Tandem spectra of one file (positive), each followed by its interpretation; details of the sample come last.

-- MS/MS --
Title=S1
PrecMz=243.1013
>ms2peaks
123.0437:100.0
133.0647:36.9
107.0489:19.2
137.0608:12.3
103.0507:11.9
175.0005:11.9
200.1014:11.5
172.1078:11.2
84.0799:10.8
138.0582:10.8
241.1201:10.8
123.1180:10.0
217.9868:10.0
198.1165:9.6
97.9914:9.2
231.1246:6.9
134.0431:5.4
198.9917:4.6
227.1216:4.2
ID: Not annotated. RT = 165 s

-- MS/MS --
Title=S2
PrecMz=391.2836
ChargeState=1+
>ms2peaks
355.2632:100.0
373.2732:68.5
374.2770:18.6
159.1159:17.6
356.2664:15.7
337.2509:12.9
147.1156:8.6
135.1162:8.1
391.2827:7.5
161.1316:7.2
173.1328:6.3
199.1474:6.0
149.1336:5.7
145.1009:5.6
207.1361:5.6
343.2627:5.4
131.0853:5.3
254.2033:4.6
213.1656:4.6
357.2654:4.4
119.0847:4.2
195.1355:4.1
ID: The ion is C24H39O4+. Class: Steroids and steroid derivatives. RT = 171 s.
Fragment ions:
  391.2827: precursor
  373.2732: C24H37O3+ loss of H2O
  355.2632: C24H35O2+ loss of 2 H2O
  343.2627: C23H35O2+ loss of CH4O2
  337.2509: C24H33O+ loss of 3 H2O
  207.1361: C13H19O2+
  199.1474: C15H19+
  173.1328: C13H17+
  161.1316: C12H17+
  159.1159: C12H15+
  147.1156: C11H15+
  145.1009: C11H13+
  135.1162: C10H15+
  131.0853: C10H11+
  119.0847: C9H11+

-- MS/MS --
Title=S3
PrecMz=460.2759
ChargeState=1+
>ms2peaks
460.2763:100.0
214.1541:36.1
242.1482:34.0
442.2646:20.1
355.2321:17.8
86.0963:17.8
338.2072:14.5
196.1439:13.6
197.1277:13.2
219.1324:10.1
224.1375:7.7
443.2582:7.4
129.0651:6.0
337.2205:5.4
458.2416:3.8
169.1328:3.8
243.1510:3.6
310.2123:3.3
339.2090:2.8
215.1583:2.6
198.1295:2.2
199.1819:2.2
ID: C20H38N5O7+; most likely C20H37N5O7 as [M+H]+. No structure assigned. RT = 115 s.
Fragment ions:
  460.2763: precursor
  442.2646: C20H36N5O6+ loss of H2O
  355.2321: C17H31N4O4+
  338.2072: C17H28N3O4+
  310.2123: C16H28N3O3+
  242.1482: C11H20N3O3+
  224.1375: C11H18N3O2+
  219.1324: C9H19N2O4+
  214.1541: C10H20N3O2+
  197.1277: C10H17N2O2+
  196.1439: C10H18N3O+
  169.1328: C9H17N2O+
  129.0651: C5H9N2O2+
  86.0963: C5H12N+

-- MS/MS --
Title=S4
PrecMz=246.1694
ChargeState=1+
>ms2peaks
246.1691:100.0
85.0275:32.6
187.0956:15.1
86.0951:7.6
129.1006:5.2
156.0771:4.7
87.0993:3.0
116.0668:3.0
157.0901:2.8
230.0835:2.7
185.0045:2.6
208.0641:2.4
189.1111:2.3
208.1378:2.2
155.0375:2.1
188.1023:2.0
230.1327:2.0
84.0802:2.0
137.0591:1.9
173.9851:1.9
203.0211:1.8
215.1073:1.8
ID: The ion is C12H24NO4+. RT = 117 s.
Fragment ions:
  246.1691: precursor
  189.1111: C9H17O4+ loss of C3H7N
  187.0956: C9H15O4+ loss of C3H9N
  86.0951: C5H12N+
  85.0275: C4H5O2+
  84.0802: C5H10N+

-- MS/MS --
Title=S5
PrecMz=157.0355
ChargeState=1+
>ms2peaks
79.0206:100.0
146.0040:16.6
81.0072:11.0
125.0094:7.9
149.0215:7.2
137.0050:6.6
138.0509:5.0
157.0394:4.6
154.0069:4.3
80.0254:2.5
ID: The ion is C4H13O2S2+. RT = 149 s.
Fragment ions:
  125.0094: C3H9OS2+ loss of CH4O
  79.0206: C2H7OS+ loss of C2H6OS

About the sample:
Sample origin: Mus musculus
Acquired on: maXis
Health: autism spectrum disorder model
Study: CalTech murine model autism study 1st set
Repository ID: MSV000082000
